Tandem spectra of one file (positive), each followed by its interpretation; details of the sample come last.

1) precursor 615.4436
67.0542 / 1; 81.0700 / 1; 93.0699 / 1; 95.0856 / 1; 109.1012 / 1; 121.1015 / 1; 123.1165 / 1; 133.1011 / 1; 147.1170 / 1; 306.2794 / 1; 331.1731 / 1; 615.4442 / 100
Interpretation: Ion C32H64NaO9+, likely [M+Na]+ of C32H64O9; structure open. This ion alone may not settle the call. (p = 0.91). Retention time: 320 s. Energy setting: 30.
Peak formulas, by exact mass: 67.0542 C5H7+ | 81.0700 C6H9+ | 93.0699 C7H9+ | 95.0856 C7H11+ | 109.1012 C8H13+ | 121.1015 C9H13+ | 123.1165 C9H15+ | 133.1011 C10H13+ | 147.1170 C11H15+ | 331.1731 C14H28NaO7+ | 615.4442 precursor

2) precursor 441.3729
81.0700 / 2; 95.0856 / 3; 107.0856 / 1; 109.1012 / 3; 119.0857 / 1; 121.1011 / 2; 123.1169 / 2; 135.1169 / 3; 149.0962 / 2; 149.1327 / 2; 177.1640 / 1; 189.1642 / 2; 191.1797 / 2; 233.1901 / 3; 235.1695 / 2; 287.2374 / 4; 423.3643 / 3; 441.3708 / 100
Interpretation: C30H48O2, seen as [M+H]+. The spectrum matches 11-oxo-alpha-amyrin, CC1CCC2(C)CCC3(C)C(=CC(=O)C4C5(C)CCC(O)C(C)(C)C5CCC43C)C2C1C (MSI level 2). No standard was run, so an isomer is possible. Belongs to Lipids and lipid-like molecules / Prenol lipids. Retention time: 321 s. Energy setting: 30.
Peak formulas, by exact mass: 81.0700 C6H9+ | 95.0856 C7H11+ | 107.0856 C8H11+ | 109.1012 C8H13+ | 119.0857 C9H11+ | 121.1011 C9H13+ | 123.1169 C9H15+ | 135.1169 C10H15+ | 149.0962 C10H13O+ | 149.1327 C11H17+ | 177.1640 C13H21+ | 189.1642 C14H21+ | 191.1797 C14H23+ | 233.1901 C16H25O+ | 235.1695 C15H23O2+ | 287.2374 C20H31O+ | 441.3708 precursor

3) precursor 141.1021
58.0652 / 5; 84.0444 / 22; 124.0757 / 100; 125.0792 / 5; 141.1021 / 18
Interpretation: Ion formula C7H13N2O+; adduct and structure open. (p = 1.00). Retention time: 321 s. Energy setting: 30.
Peak formulas, by exact mass: 58.0652 C3H8N+ (loss of C4H5NO) | 84.0444 C4H6NO+ (loss of C3H7N) | 124.0757 C7H10NO+ (loss of NH3) | 141.1021 precursor

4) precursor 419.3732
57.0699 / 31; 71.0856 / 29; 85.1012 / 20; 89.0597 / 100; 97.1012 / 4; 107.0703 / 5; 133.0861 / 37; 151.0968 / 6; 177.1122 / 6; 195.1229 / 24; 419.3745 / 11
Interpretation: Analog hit: 3,6,9,12-Tetraoxatetracosan-1-ol | CCCCCCCCCCCCOCCOCCOCCOCCO | [M+H]+ | delta +56.0626 | +C4H8. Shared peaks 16, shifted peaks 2. Ion C24H51O5+, neutral C24H50O5. Most simply C4H8 more (longer chain), position undetermined. The formula is firmer than the structure. Retention time: 322 s. Energy setting: 30.
Peak formulas, by exact mass: 57.0699 C4H9+ | 71.0856 C5H11+ | 85.1012 C6H13+ | 97.1012 C7H13+ | 107.0703 C4H11O3+ | 151.0968 C6H15O4+ | 195.1229 C8H19O5+ | 419.3745 precursor

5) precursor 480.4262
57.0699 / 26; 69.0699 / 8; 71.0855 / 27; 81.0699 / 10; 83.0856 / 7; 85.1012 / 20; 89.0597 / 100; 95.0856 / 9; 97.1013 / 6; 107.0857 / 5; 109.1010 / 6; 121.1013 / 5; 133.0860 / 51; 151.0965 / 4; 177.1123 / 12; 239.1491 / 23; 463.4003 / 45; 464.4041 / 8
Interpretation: Ion C26H58NO6+, likely [M+NH4]+ of C26H54O6; structure open. Likely class: Organooxygen compounds. (p = 0.97). Retention time: 322 s. Energy setting: 30.
Possible structures for C26H54O6 [M+NH4]+ (probability): 2-[2-[2-[2-(2-hexadecoxyethoxy)ethoxy]ethoxy]ethoxy]ethanol, CCCCCCCCCCCCCCCCOCCOCCOCCOCCOCCO, p=0.48 | not listed, p=0.52
Peak formulas, by exact mass: 57.0699 C4H9+ | 69.0699 C5H9+ | 71.0855 C5H11+ | 81.0699 C6H9+ | 83.0856 C6H11+ | 85.1012 C6H13+ | 95.0856 C7H11+ | 97.1013 C7H13+ | 107.0857 C8H11+ | 109.1010 C8H13+ | 121.1013 C9H13+ | 151.0965 C6H15O4+ | 239.1491 C10H23O6+ | 463.4003 C26H55O6+ (loss of NH3)

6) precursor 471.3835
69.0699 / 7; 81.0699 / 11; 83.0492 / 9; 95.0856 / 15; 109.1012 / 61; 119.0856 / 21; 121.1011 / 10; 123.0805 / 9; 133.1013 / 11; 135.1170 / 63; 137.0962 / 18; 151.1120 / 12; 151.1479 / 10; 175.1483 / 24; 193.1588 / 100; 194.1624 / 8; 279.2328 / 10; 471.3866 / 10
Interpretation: Best ion formula, uncertain: C31H51O3+. (p = 0.53). Retention time: 323 s. Energy setting: 30.
Peak formulas, by exact mass: 69.0699 C5H9+ | 81.0699 C6H9+ | 83.0492 C5H7O+ | 95.0856 C7H11+ | 109.1012 C8H13+ | 119.0856 C9H11+ | 121.1011 C9H13+ | 123.0805 C8H11O+ | 133.1013 C10H13+ | 135.1170 C10H15+ | 137.0962 C9H13O+ | 151.1120 C10H15O+ | 151.1479 C11H19+ | 175.1483 C13H19+ | 193.1588 C13H21O+ | 279.2328 C18H31O2+ | 471.3866 precursor

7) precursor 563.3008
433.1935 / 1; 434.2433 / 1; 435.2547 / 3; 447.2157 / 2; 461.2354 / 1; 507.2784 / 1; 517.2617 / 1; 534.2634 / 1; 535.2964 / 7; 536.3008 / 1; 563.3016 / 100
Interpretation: No annotation. Retention time: 324 s. Energy setting: 30.

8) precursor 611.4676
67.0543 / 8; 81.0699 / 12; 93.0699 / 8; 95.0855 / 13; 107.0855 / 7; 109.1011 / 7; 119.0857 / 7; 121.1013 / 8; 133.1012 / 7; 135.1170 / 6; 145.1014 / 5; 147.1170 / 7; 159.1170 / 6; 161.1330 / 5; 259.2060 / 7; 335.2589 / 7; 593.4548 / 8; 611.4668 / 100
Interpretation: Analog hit: DG 36:6 | [M+H]+ | delta -2.0157 | -H2. 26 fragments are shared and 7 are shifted. Formula C39H62O5, [M+H]+. Reads as two fewer hydrogens (one more ring or double bond). The formula is firmer than the structure. Retention time: 325 s. Energy setting: 30.
Peak formulas, by exact mass: 67.0543 C5H7+ | 81.0699 C6H9+ | 93.0699 C7H9+ | 95.0855 C7H11+ | 107.0855 C8H11+ | 109.1011 C8H13+ | 119.0857 C9H11+ | 121.1013 C9H13+ | 133.1012 C10H13+ | 135.1170 C10H15+ | 145.1014 C11H13+ | 147.1170 C11H15+ | 159.1170 C12H15+ | 161.1330 C12H17+ | 259.2060 C18H27O+ | 335.2589 C21H35O3+ | 611.4668 precursor

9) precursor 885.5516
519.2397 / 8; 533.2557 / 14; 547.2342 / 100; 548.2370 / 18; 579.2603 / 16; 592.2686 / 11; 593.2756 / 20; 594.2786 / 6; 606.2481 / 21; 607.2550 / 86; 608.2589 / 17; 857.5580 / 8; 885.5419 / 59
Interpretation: Unassigned. Retention time: 325 s. Energy setting: 30.

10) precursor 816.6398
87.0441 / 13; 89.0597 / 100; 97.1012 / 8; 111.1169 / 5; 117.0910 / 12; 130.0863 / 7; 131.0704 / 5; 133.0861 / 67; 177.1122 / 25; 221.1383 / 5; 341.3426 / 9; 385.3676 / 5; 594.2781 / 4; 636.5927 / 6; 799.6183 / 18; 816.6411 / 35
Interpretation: Ion C42H90NO13+, likely [M+NH4]+ of C42H86O13; structure open. Likely class: Organooxygen compounds. (p = 0.94). Retention time: 325 s. Energy setting: 30.
Possible structures for C42H86O13 [M+NH4]+ (probability): CCCCCCCCCCCCCCCCCCOCCOCCOCCOCCOCCOCCOCCOCCOCCOCCOCCOCCO, p=0.30 | not listed, p=0.70
Peak formulas, by exact mass: 87.0441 C4H7O2+ | 89.0597 C4H9O2+ | 97.1012 C7H13+ | 111.1169 C8H15+ | 117.0910 C6H13O2+ | 131.0704 C6H11O3+ | 133.0861 C6H13O3+ | 177.1122 C8H17O4+ | 221.1383 C10H21O5+ | 341.3426 C22H45O2+ | 385.3676 C24H49O3+ | 636.5927 C40H78NO4+ | 816.6411 precursor

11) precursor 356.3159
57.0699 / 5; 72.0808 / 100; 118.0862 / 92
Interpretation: Ion C21H42NO3+, likely [M+H]+ of C21H41NO3; structure open. Likely class: Carboxylic acids and derivatives. (p = 0.99). Retention time: 326 s. Energy setting: 30.
Possible structures for C21H41NO3 [M+H]+ (probability): N-Palmitoyl valine, CCCCCCCCCCCCCCCC(=O)NC(C(=O)O)C(C)C, p=0.30 | 2-(hexadecanoylamino)pentanoic acid, CCCCCCCCCCCCCCCC(=O)NC(CCC)C(=O)O, p=0.04 | not listed, p=0.66
Peak formulas, by exact mass: 57.0699 C4H9+ | 72.0808 C4H10N+ | 118.0862 C5H12NO2+

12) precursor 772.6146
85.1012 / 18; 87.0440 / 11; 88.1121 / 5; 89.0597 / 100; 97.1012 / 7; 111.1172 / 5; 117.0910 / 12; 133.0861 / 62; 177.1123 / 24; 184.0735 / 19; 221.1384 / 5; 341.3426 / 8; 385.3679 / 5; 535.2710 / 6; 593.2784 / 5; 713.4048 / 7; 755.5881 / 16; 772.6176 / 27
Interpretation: Ion C40H86NO12+, likely [M+NH4]+ of C40H82O12; structure open. Likely class: Organooxygen compounds. (p = 0.96). Retention time: 327 s. Energy setting: 30.
Possible structures for C40H82O12 [M+NH4]+ (probability): CCCCCCCCCCCCCCCCCCOCCOCCOCCOCCOCCOCCOCCOCCOCCOCCOCCO, p=0.51 | not listed, p=0.49
Peak formulas, by exact mass: 85.1012 C6H13+ | 87.0440 C4H7O2+ | 89.0597 C4H9O2+ | 97.1012 C7H13+ | 111.1172 C8H15+ | 117.0910 C6H13O2+ | 133.0861 C6H13O3+ | 177.1123 C8H17O4+ | 184.0735 C9H12O4+• | 221.1384 C10H21O5+ | 341.3426 C22H45O2+ | 385.3679 C24H49O3+ | 755.5881 C40H83O12+ (loss of NH3) | 772.6176 precursor

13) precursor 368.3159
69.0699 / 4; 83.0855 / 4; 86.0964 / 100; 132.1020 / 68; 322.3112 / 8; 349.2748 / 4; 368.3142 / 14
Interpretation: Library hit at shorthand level: FA 16:1 amide of leucine | C22H41NO3 | [M+H]+. (N-acyl amide). Retention time: 327 s. Energy setting: 30.
Peak formulas, by exact mass: 83.0855 C6H11+ | 86.0964 C5H12N+ | 132.1020 C6H14NO2+ | 322.3112 C21H40NO+ (loss of CH2O2) | 368.3142 precursor

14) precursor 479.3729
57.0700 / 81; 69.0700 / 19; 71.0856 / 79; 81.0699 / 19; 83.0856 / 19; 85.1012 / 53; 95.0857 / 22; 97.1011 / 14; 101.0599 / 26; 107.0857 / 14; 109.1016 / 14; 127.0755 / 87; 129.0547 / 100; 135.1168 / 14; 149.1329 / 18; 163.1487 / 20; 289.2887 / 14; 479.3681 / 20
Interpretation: Best ion formula, uncertain: C29H51O5+. This ion alone may not settle the call. (p = 0.84). Retention time: 328 s. Energy setting: 30.
Peak formulas, by exact mass: 57.0700 C4H9+ | 69.0700 C5H9+ | 71.0856 C5H11+ | 81.0699 C6H9+ | 83.0856 C6H11+ | 85.1012 C6H13+ | 95.0857 C7H11+ | 97.1011 C7H13+ | 101.0599 C5H9O2+ | 107.0857 C8H11+ | 109.1016 C8H13+ | 127.0755 C7H11O2+ | 129.0547 C6H9O3+ | 135.1168 C10H15+ | 149.1329 C11H17+ | 163.1487 C12H19+ | 289.2887 C21H37+ | 479.3681 precursor

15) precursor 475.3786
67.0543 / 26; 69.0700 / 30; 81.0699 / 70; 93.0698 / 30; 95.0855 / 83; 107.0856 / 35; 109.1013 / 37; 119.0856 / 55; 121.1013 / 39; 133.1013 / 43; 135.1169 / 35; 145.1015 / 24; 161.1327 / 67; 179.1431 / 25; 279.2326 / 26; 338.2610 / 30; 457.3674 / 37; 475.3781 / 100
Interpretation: Level 3: related to the [M+H-H2O]+ ion of Panaxatriol, CC1(C)CCCC(C)(C2CCC3(C)C2C(O)CC2C4(C)CCC(O)C(C)(C)C4C(O)CC23C)O1, with +O (+15.9949 Da). 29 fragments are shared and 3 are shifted. Ion formula C30H51O4+. Most simply an extra oxygen (hydroxylated or oxidized form), position undetermined. Treat the relationship as a lead only. Retention time: 329 s. Energy setting: 30.
Peak formulas, by exact mass: 67.0543 C5H7+ | 69.0700 C5H9+ | 81.0699 C6H9+ | 93.0698 C7H9+ | 95.0855 C7H11+ | 107.0856 C8H11+ | 109.1013 C8H13+ | 119.0856 C9H11+ | 121.1013 C9H13+ | 133.1013 C10H13+ | 135.1169 C10H15+ | 145.1015 C11H13+ | 161.1327 C12H17+ | 179.1431 C12H19O+ | 457.3674 C30H49O3+ (loss of H2O) | 475.3781 precursor

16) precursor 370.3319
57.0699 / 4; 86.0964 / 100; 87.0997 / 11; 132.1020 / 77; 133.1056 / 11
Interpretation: Ion C22H44NO3+, likely [M+H]+ of C22H43NO3; structure open. Likely class: Carboxylic acids and derivatives. (p = 0.99). Retention time: 330 s. Energy setting: 30.
Possible structures for C22H43NO3 [M+H]+ (probability): Leu-C16:0, CCCCCCCCCCCCCCCC(=O)NC(CC(C)C)C(=O)O, p=0.30 | N-Palmitoyl isoleucine, CCCCCCCCCCCCCCCC(=O)NC(C(=O)O)C(C)CC, p=0.09 | not listed, p=0.61
Peak formulas, by exact mass: 57.0699 C4H9+ | 86.0964 C5H12N+ | 132.1020 C6H14NO2+

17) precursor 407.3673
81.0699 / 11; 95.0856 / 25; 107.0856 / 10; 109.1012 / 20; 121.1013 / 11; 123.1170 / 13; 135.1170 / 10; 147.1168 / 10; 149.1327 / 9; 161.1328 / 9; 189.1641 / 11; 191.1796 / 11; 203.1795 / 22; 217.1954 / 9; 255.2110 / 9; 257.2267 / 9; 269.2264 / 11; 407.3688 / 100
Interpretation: Ion formula C30H47+; adduct and structure open. (p = 0.96). Retention time: 330 s. Energy setting: 30.
Peak formulas, by exact mass: 81.0699 C6H9+ | 95.0856 C7H11+ | 107.0856 C8H11+ | 109.1012 C8H13+ | 121.1013 C9H13+ | 123.1170 C9H15+ | 135.1170 C10H15+ | 147.1168 C11H15+ | 149.1327 C11H17+ | 161.1328 C12H17+ | 189.1641 C14H21+ | 191.1796 C14H23+ | 203.1795 C15H23+ | 217.1954 C16H25+ | 255.2110 C19H27+ | 257.2267 C19H29+ | 269.2264 C20H29+ | 407.3688 precursor

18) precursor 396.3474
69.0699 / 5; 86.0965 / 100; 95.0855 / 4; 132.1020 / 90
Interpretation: FA 18:1 amide of leucine, C24H45NO3, [M+H]+ (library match). The chain is known only by its carbons and double bonds. (N-acyl amide). Retention time: 330 s. Energy setting: 30.
Peak formulas, by exact mass: 86.0965 C5H12N+ | 95.0855 C7H11+ | 132.1020 C6H14NO2+

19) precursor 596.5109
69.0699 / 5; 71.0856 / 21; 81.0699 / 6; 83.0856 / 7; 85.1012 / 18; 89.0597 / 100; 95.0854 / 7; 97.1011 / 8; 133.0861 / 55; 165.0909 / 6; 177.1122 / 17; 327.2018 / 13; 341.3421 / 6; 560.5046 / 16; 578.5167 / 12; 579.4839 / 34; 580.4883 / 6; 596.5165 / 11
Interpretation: Ion C32H70NO8+, likely [M+NH4]+ of C32H66O8; structure open. Likely class: Organooxygen compounds. (p = 0.95). Retention time: 331 s. Energy setting: 30.
Possible structures for C32H66O8 [M+NH4]+ (probability): CCCCCCCCCCCCCCCCCCOCCOCCOCCOCCOCCOCCOCCO, p=0.51 | not listed, p=0.49
Peak formulas, by exact mass: 69.0699 C5H9+ | 71.0856 C5H11+ | 81.0699 C6H9+ | 83.0856 C6H11+ | 85.1012 C6H13+ | 95.0854 C7H11+ | 97.1011 C7H13+ | 165.0909 C10H13O2+ | 327.2018 C14H31O8+ | 579.4839 C32H67O8+ (loss of NH3) | 596.5165 precursor

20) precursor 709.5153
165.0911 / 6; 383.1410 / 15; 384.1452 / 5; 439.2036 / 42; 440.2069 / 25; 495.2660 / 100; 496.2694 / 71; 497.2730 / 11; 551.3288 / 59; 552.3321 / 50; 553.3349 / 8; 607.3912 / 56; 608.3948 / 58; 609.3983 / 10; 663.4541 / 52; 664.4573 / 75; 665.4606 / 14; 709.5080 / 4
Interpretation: Not annotated. Retention time: 332 s. Energy setting: 30.

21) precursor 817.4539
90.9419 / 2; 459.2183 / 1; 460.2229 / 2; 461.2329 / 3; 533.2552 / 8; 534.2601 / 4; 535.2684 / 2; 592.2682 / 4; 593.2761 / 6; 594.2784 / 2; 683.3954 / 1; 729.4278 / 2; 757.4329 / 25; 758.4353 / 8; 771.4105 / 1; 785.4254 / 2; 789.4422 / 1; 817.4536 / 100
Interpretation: No annotation. Retention time: 332 s. Energy setting: 30.

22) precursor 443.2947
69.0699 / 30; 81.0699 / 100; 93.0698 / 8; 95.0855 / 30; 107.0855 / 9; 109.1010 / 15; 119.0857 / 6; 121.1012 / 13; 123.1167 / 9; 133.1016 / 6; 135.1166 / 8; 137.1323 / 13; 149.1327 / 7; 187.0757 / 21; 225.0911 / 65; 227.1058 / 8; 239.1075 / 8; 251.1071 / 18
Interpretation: Ion formula C31H39O2+; adduct and structure open. Likely class: Prenol lipids. (p = 0.95). Retention time: 334 s. Energy setting: 30.
Peak formulas, by exact mass: 69.0699 C5H9+ | 81.0699 C6H9+ | 93.0698 C7H9+ | 95.0855 C7H11+ | 107.0855 C8H11+ | 109.1010 C8H13+ | 119.0857 C9H11+ | 121.1012 C9H13+ | 123.1167 C9H15+ | 133.1016 C10H13+ | 135.1166 C10H15+ | 137.1323 C10H17+ | 149.1327 C11H17+ | 187.0757 C12H11O2+ | 225.0911 C15H13O2+ | 227.1058 C15H15O2+ | 239.1075 C16H15O2+ | 251.1071 C17H15O2+

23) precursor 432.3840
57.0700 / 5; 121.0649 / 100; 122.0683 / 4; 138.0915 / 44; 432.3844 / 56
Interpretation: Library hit: CCCCCCCCCCCCCCCCCCCC(=O)NCCc1ccc(O)cc1; C28H49NO2; [M+H]+. Chain isomers are possible. Compound class: Phenols. Retention time: 335 s. Energy setting: 30.
Peak formulas, by exact mass: 57.0700 C4H9+ | 121.0649 C8H9O+ | 138.0915 C8H12NO+ | 432.3844 precursor

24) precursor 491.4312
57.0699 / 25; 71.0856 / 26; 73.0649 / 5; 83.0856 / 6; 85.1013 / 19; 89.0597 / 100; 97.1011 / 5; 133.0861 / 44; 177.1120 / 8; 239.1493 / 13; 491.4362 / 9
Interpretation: Ion C28H59O6+, likely [M+H]+ of C28H58O6; structure open. Likely class: Organooxygen compounds. (p = 0.97). Retention time: 335 s. Energy setting: 30.
Possible structures for C28H58O6 [M+H]+ (probability): 2-[2-[2-[2-(2-octadecoxyethoxy)ethoxy]ethoxy]ethoxy]ethanol, CCCCCCCCCCCCCCCCCCOCCOCCOCCOCCOCCO, p=0.30 | CCCCCCC(C)CCCCCCCCCCOCCOCCOCCOCCOCCO (in silico), p=0.03 | not listed, p=0.67
Peak formulas, by exact mass: 57.0699 C4H9+ | 71.0856 C5H11+ | 73.0649 C4H9O+ | 83.0856 C6H11+ | 85.1013 C6H13+ | 97.1011 C7H13+ | 239.1493 C10H23O6+ | 491.4362 precursor

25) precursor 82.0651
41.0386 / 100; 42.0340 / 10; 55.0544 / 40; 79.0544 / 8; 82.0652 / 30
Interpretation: Ion formula C5H8N+; adduct and structure open. (p = 0.99). Retention time: 335 s. Energy setting: 30.
Peak formulas, by exact mass: 41.0386 C3H5+ (loss of C2H3N) | 42.0340 C2H4N+ (loss of C3H4) | 55.0544 C4H7+ (loss of HCN) | 82.0652 precursor

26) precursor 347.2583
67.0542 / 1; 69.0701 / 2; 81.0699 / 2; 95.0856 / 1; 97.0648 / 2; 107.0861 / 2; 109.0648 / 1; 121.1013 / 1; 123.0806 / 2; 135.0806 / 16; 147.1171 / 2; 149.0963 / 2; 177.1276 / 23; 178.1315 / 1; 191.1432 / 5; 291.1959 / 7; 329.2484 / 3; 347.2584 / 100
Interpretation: Ion C22H35O3+, likely [M+H]+ of C22H34O3; structure open. (p = 0.80). Retention time: 335 s. Energy setting: 30.
Possible structures for C22H34O3 [M+H]+ (probability): CCCC=Cc1oc(C=CCCCCCCCCC(=O)O)c(C)c1C (in silico), p=0.17 | not listed, p=0.83
Peak formulas, by exact mass: 67.0542 C5H7+ | 69.0701 C5H9+ | 81.0699 C6H9+ | 95.0856 C7H11+ | 97.0648 C6H9O+ | 107.0861 C8H11+ | 109.0648 C7H9O+ | 121.1013 C9H13+ | 123.0806 C8H11O+ | 135.0806 C9H11O+ | 147.1171 C11H15+ | 149.0963 C10H13O+ | 177.1276 C12H17O+ | 191.1432 C13H19O+ | 291.1959 C18H27O3+ (loss of C4H8) | 329.2484 C22H33O2+ (loss of H2O) | 347.2584 precursor

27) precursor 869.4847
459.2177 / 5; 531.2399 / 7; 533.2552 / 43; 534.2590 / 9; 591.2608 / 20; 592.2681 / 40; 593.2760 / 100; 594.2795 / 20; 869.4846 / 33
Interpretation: Unknown. Retention time: 335 s. Energy setting: 30.

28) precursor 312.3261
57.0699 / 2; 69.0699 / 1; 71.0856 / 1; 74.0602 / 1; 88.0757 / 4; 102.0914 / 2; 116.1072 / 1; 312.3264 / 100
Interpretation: Ion formula C20H42NO+; adduct and structure open. Likely class: Fatty Acyls. Possibly formed in the source. (p = 1.00). Retention time: 336 s. Energy setting: 30.
Peak formulas, by exact mass: 57.0699 C4H9+ | 69.0699 C5H9+ | 71.0856 C5H11+ | 74.0602 C3H8NO+ | 88.0757 C4H10NO+ | 102.0914 C5H12NO+ | 116.1072 C6H14NO+ | 312.3264 precursor

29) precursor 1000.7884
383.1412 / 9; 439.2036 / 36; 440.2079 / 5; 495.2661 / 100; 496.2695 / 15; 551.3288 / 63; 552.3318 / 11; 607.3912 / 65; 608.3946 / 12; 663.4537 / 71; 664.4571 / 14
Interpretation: Unassigned. Retention time: 336 s. Energy setting: 30.

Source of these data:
Species: Medicago sativa (alfalfa silage)
MS platform: Thermo Orbitrap Exploris 120
Method: positive mode
Treatment: Lactiplantibacillus plantarum BX62 inoculation
Material: alfalfa silage
This injection: factor: BX62 inoculation; chromatography: Reversed phase; Phenomenex Kinetex HILIC (50 x 2.1 mm, 2.6 μm); sample source: BX62 Silage
Dataset: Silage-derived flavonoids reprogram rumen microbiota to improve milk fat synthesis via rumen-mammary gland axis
